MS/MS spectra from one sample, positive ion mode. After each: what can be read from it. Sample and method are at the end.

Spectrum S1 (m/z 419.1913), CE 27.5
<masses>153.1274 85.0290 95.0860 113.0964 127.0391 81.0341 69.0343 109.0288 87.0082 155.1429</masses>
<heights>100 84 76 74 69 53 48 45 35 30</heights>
Composition C19H31O10+; not identified further.
Assigned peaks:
- 69.0343 = C4H5O+
- 81.0341 = C5H5O+
- 85.0290 = C4H5O2+
- 87.0082 = C3H3O3+
- 95.0860 = C7H11+
- 109.0288 = C6H5O2+
- 113.0964 = C7H13O+
- 127.0391 = C6H7O3+
- 153.1274 = C10H17O+
- 155.1429 = C10H19O+

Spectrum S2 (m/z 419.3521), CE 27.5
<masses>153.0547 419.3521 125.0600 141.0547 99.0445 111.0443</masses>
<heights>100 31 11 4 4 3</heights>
C27H47O3+; most likely C27H46O3 as [M+H]+. No structure assigned.
Chance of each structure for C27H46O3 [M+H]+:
- 8% CCCCCCCCCCCCCCCCCCCCC1=CC(=O)C=C(OC)C1=O (in silico)
- 4% COc1c(O)cc(O)cc1CCC(C)CCCC(C)CCCC(C)CCC=C(C)C
- 88% not listed
Assigned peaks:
- 125.0600 = C7H9O2+
- 141.0547 = C7H9O3+
- 153.0547 = C8H9O3+
- 419.3521 = precursor

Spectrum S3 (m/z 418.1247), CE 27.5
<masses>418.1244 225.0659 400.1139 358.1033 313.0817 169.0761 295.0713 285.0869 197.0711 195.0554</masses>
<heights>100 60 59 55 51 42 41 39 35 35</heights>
C19H20N3O8+; most likely C19H19N3O8 as [M+H]+. No structure assigned.
Assigned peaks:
- 169.0761 = C11H9N2+
- 195.0554 = C12H7N2O+
- 197.0711 = C12H9N2O+
- 225.0659 = C13H9N2O2+
- 285.0869 = C15H13N2O4+
- 295.0713 = C16H11N2O4+
- 313.0817 = C16H13N2O5+
- 358.1033 = C17H16N3O6+
- 400.1139 = C19H18N3O7+
- 418.1244 = precursor

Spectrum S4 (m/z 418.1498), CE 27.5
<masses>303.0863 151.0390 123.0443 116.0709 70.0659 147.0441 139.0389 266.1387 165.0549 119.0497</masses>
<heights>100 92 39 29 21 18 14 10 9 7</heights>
C21H24NO8+; most likely C21H23NO8 as [M+H]+. No structure assigned.
Chance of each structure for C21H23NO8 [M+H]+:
- 17% O=C(O)C1CCCN1Cc1c(O)cc(O)c2c1OC(c1ccc(O)c(O)c1)C(O)C2 (in silico)
- 83% not listed
Assigned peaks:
- 70.0659 = C4H8N+
- 116.0709 = C5H10NO2+
- 119.0497 = C8H7O+
- 123.0443 = C7H7O2+
- 139.0389 = C7H7O3+
- 147.0441 = C9H7O2+
- 151.0390 = C8H7O3+
- 165.0549 = C9H9O3+
- 266.1387 = C14H20NO4+
- 303.0863 = C16H15O6+

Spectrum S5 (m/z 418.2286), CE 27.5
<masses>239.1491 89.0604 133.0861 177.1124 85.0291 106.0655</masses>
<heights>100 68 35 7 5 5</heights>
C16H36NO11+; most likely C16H32O11 as [M+NH4]+. No structure assigned.
Chance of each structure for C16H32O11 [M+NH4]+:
- 20% OCCOCCOCCOCCOCCOC1OC(CO)C(O)C(O)C1O (in silico)
- 80% not listed
Assigned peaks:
- 85.0291 = C4H5O2+
- 89.0604 = C4H9O2+
- 133.0861 = C6H13O3+
- 177.1124 = C8H17O4+
- 239.1491 = C10H23O6+

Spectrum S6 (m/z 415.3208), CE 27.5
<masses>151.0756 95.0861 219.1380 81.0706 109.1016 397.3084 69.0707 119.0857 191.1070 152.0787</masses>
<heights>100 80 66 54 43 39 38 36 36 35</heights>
Composition C27H43O3+; not identified further.
Assigned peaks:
- 69.0707 = C5H9+
- 81.0706 = C6H9+
- 95.0861 = C7H11+
- 109.1016 = C8H13+
- 119.0857 = C9H11+
- 151.0756 = C9H11O2+
- 191.1070 = C12H15O2+
- 219.1380 = C14H19O2+

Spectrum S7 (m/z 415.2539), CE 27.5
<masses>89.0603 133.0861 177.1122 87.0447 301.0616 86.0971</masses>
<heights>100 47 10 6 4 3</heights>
[M+H]+ of C18H38O10: Nonaethylene glycol, OCCOCCOCCOCCOCCOCCOCCOCCOCCO. Likely class: Organooxygen compounds.
Chance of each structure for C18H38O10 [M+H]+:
- 91% Nonaethylene glycol, OCCOCCOCCOCCOCCOCCOCCOCCOCCO
- 9% not listed
Assigned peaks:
- 87.0447 = C4H7O2+
- 89.0603 = C4H9O2+ from *CCOCCO
- 133.0861 = C6H13O3+ from *CCOCCOCCO
- 177.1122 = C8H17O4+ from *CCOCCOCCOCCO

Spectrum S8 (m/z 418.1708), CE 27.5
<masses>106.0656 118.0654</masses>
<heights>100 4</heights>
Composition C18H28NO10+; not identified further.
Assigned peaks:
- 106.0656 = C7H8N+

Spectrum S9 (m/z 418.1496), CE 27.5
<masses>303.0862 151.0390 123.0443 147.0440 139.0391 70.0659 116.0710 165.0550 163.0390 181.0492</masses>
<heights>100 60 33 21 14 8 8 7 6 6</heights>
Composition C21H24NO8+; not identified further.
Assigned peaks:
- 70.0659 = C4H8N+
- 116.0710 = C5H10NO2+
- 123.0443 = C7H7O2+
- 139.0391 = C7H7O3+
- 147.0440 = C9H7O2+
- 151.0390 = C8H7O3+
- 163.0390 = C9H7O3+
- 165.0550 = C9H9O3+
- 181.0492 = C9H9O4+
- 303.0862 = C16H15O6+

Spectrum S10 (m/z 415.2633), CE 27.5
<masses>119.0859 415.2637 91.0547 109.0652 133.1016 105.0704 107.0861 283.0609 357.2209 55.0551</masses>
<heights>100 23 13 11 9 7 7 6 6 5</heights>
Ion formula probably C29H35O2+.
Assigned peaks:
- 55.0551 = C4H7+
- 91.0547 = C7H7+
- 105.0704 = C8H9+
- 107.0861 = C8H11+
- 109.0652 = C7H9O+
- 119.0859 = C9H11+
- 133.1016 = C10H13+
- 357.2209 = C26H29O+
- 415.2637 = precursor

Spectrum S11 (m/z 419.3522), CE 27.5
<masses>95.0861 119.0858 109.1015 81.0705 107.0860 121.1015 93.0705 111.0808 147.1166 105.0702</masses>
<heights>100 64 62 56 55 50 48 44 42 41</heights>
Composition C27H47O3+; not identified further.
Assigned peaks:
- 81.0705 = C6H9+
- 93.0705 = C7H9+
- 95.0861 = C7H11+
- 105.0702 = C8H9+
- 107.0860 = C8H11+
- 109.1015 = C8H13+
- 111.0808 = C7H11O+
- 119.0858 = C9H11+
- 121.1015 = C9H13+
- 147.1166 = C11H15+

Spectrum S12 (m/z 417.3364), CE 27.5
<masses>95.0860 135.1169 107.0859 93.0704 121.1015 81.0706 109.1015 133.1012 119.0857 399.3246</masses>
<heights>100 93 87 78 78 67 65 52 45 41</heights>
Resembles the [M+H-H2O]+ spectrum of ChenoDeoxyCholic acid (CC(CCC(=O)O)C1CCC2C3C(O)CC4CC(O)CCC4(C)C3CCC12C, m/z 375.2894); the precursor differs by +C3H6. (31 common, 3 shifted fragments) Ion formula C27H45O3+. The formula is firmer than the structure.
Assigned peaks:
- 81.0706 = C6H9+
- 93.0704 = C7H9+
- 95.0860 = C7H11+
- 107.0859 = C8H11+
- 109.1015 = C8H13+
- 119.0857 = C9H11+
- 121.1015 = C9H13+
- 133.1012 = C10H13+
- 135.1169 = C10H15+

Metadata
Organism listed for the study: Tamarindus indica
Mass spectrometer: Q Exactive
Study: Reference metabolome of Tamarindus indica, several tissues, redundant spectra removed
